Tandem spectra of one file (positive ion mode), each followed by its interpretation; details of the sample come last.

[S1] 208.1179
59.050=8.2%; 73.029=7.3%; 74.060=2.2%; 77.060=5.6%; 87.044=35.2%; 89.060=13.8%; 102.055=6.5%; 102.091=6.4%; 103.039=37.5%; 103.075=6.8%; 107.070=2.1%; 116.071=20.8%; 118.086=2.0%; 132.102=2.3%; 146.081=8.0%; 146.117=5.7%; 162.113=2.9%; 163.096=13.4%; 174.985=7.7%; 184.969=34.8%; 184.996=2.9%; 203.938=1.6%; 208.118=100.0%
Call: Composition C8H18NO5+; not identified further. Retention 21 s.
Peak formulas, by exact mass: 208.118 C8H18NO5+ (precursor); 163.096 C7H15O4+ loss of CH3NO; 162.113 C7H16NO3+ loss of CH2O2; 146.117 C7H16NO2+ loss of CH2O3; 146.081 C6H12NO3+ loss of C2H6O2; 132.102 C6H14NO2+ loss of C2H4O3; 118.086 C5H12NO2+ loss of C3H6O3; 116.071 C5H10NO2+ loss of C3H8O3; 107.070 C4H11O3+; 103.075 C5H11O2+; 103.039 C4H7O3+; 102.091 C5H12NO+; 102.055 C4H8NO2+; 89.060 C4H9O2+; 87.044 C4H7O2+; 77.060 C3H9O2+; 74.060 C3H8NO+; 73.029 C3H5O2+; 59.050 C3H7O+

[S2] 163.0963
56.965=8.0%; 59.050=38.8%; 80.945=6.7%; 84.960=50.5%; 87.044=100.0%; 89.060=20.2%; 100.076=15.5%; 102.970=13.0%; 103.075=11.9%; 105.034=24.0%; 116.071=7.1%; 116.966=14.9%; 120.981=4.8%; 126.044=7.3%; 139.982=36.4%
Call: C7H15O4+; most likely C7H14O4 as [M+H]+. No structure assigned. Retention 34 s.
Peak formulas, by exact mass: 103.075 C5H11O2+ loss of C2H4O2; 89.060 C4H9O2+ loss of C3H6O2; 87.044 C4H7O2+ loss of C3H8O2; 59.050 C3H7O+
Structure candidates for C7H14O4 [M+H]+, most likely first: [(2S)-2-hydroxypropyl] (3R)-3-hydroxybutanoate, CC(O)COC(=O)CC(C)O, p=0.10; CC(O)CC(=O)OCCCO (in silico), p=0.07; not listed, p=0.83

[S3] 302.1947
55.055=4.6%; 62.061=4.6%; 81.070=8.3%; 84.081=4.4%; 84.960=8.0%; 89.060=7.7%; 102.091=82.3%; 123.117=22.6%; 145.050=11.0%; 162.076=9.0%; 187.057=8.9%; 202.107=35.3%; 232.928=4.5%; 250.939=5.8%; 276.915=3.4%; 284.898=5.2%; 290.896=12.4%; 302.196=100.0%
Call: C15H28NO5+; most likely C15H27NO5 as [M+H]+. No structure assigned. Retention 37 s.
Peak formulas, by exact mass: 302.196 C15H28NO5+ (precursor); 202.107 C9H16NO4+; 162.076 C6H12NO4+; 145.050 C6H9O4+; 123.117 C9H15+; 102.091 C5H12NO+; 89.060 C4H9O2+; 84.081 C5H10N+; 81.070 C6H9+; 62.061 C2H8NO+; 55.055 C4H7+
Structure candidates for C15H27NO5 [M+H]+, most likely first: CC1(C)CC(O)CC(C)(C)N1CCOC(=O)CCC(=O)O, p=0.30; CC1(C)CC(OC(=O)CCC(=O)O)CC(C)(C)N1CCO, p=0.30; not listed, p=0.40

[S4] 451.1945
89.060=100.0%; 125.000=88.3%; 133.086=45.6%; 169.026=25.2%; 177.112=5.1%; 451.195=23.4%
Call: C16H36O12P+; most likely C16H35O12P as [M+H]+. No structure assigned. Retention 117 s.
Peak formulas, by exact mass: 451.195 C16H36O12P+ (precursor); 169.026 C4H10O5P+; 125.000 C2H6O4P+; 89.060 C4H9O2+
Structure candidates for C16H35O12P [M+H]+, most likely first: O=P(O)(O)OCCOCCOCCOCCOCCOCCOCCOCCO (in silico), p=0.10; O=P(O)(OCCOCCOCCOCCO)OCCOCCOCCOCCO (in silico), p=0.06; not listed, p=0.84

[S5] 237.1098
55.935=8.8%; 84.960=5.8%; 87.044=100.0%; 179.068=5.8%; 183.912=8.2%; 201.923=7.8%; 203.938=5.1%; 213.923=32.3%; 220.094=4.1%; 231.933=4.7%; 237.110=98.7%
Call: Composition C11H18NaO4+; not identified further. Another ion of the same compound would help confirm this. Retention 117 s.
Peak formulas, by exact mass: 237.110 C11H18NaO4+ (precursor); 179.068 C8H12NaO3+ loss of C3H6O; 87.044 C4H7O2+

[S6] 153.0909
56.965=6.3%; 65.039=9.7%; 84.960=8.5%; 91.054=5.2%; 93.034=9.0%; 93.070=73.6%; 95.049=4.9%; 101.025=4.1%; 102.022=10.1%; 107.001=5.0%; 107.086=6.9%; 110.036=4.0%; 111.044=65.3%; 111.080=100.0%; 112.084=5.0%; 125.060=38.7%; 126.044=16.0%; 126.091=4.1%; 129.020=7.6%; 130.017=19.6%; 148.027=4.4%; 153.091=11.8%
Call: Composition C9H13O2+; not identified further. Retention 138 s.
Peak formulas, by exact mass: 153.091 C9H13O2+ (precursor); 125.060 C7H9O2+ loss of C2H4; 111.080 C7H11O+ loss of C2H2O; 111.044 C6H7O2+ loss of C3H6; 107.086 C8H11+ loss of CH2O2; 95.049 C6H7O+ loss of C3H6O; 93.070 C7H9+ loss of C2H4O2; 93.034 C6H5O+ loss of C3H8O; 91.054 C7H7+ loss of C2H6O2; 65.039 C5H5+ loss of C4H8O2

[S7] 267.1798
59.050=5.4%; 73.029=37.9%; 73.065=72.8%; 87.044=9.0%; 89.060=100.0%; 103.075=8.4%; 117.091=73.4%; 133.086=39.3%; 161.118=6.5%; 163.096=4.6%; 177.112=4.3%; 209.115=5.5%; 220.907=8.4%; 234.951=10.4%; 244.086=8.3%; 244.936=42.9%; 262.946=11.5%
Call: Composition C12H27O6+; not identified further. Likely class: Organooxygen compounds. Retention 154 s.
Peak formulas, by exact mass: 163.096 C7H15O4+; 161.118 C8H17O3+; 117.091 C6H13O2+; 103.075 C5H11O2+; 89.060 C4H9O2+; 87.044 C4H7O2+; 73.065 C4H9O+; 73.029 C3H5O2+; 59.050 C3H7O+

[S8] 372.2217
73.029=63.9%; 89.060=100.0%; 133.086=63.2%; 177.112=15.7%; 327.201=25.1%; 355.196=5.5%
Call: C15H34NO9+; most likely C15H30O9 as [M+NH4]+. No structure assigned. Retention 157 s.
Peak formulas, by exact mass: 355.196 C15H31O9+ loss of NH3; 327.201 C14H31O8+ loss of CH3NO; 89.060 C4H9O2+; 73.029 C3H5O2+
Structure candidates for C15H30O9 [M+NH4]+, most likely first: O=COCCOCCOCCOCCOCCOCCOCCO (in silico), p=0.22; O=C(O)CCOCCOCCOCCOCCOCCOCCO, p=0.05; not listed, p=0.73

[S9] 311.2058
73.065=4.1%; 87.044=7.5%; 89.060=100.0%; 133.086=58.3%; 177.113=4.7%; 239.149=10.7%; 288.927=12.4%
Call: Composition C14H31O7+; not identified further. Another ion of the same compound would help confirm this. Retention 163 s.
Peak formulas, by exact mass: 239.149 C10H23O6+ loss of C4H8O; 89.060 C4H9O2+; 87.044 C4H7O2+; 73.065 C4H9O+

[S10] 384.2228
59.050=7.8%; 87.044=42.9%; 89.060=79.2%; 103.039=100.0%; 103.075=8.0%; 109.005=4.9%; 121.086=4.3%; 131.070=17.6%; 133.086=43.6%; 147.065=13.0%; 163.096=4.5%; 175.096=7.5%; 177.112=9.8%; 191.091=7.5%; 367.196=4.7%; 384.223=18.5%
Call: C16H34NO9+; most likely C16H30O9 as [M+NH4]+. No structure assigned. Retention 170 s.
Peak formulas, by exact mass: 384.223 C16H34NO9+ (precursor); 367.196 C16H31O9+ loss of NH3; 191.091 C8H15O5+; 175.096 C8H15O4+; 163.096 C7H15O4+; 147.065 C6H11O4+; 131.070 C6H11O3+; 121.086 C5H13O3+; 103.075 C5H11O2+; 103.039 C4H7O3+; 89.060 C4H9O2+; 87.044 C4H7O2+; 59.050 C3H7O+
Structure candidates for C16H30O9 [M+NH4]+, most likely first: O=C1COCCOCCOCCOCCOCCOCCOCCO1 (in silico), p=0.19; not listed, p=0.81

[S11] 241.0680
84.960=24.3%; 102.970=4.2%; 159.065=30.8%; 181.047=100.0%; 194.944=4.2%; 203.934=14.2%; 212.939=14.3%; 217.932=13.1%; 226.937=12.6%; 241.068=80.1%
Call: C9H14NaO6+; most likely C9H14O6 as [M+Na]+. No structure assigned. Retention 175 s.
Peak formulas, by exact mass: 241.068 C9H14NaO6+ (precursor); 181.047 C7H10NaO4+ loss of C2H4O2; 159.065 C7H11O4+ loss of C2H3NaO2
Structure candidates for C9H14O6 [M+Na]+, most likely first: triacetin, CC(=O)OCC(COC(C)=O)OC(C)=O, p=0.41; 1,1-diacetyloxypropan-2-yl acetate, CC(=O)OC(C)C(OC(C)=O)OC(C)=O, p=0.03; not listed, p=0.56

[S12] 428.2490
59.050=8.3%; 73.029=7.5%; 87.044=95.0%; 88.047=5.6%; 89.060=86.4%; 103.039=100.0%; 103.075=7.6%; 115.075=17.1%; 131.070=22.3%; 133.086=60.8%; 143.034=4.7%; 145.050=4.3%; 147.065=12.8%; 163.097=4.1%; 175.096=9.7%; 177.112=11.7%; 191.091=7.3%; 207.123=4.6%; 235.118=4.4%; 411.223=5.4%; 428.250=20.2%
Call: C18H38NO10+; most likely C18H34O10 as [M+NH4]+. No structure assigned. Retention 182 s.
Peak formulas, by exact mass: 428.250 C18H38NO10+ (precursor); 411.223 C18H35O10+ loss of NH3; 235.118 C10H19O6+; 207.123 C9H19O5+; 191.091 C8H15O5+; 175.096 C8H15O4+; 163.097 C7H15O4+; 147.065 C6H11O4+; 145.050 C6H9O4+; 143.034 C6H7O4+; 131.070 C6H11O3+; 115.075 C6H11O2+; 103.075 C5H11O2+; 103.039 C4H7O3+; 89.060 C4H9O2+; 87.044 C4H7O2+; 73.029 C3H5O2+; 59.050 C3H7O+
Structure candidates for C18H34O10 [M+NH4]+, most likely first: O=C1COCCOCCOCCOCCOCCOCCOCCOCCO1 (in silico), p=0.19; not listed, p=0.81

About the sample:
Acquired on: Q Exactive
Study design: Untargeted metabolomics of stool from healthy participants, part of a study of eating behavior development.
Run type: blank
Method: C18 RP-UHPLC, Q Exactive, positive mode
Study: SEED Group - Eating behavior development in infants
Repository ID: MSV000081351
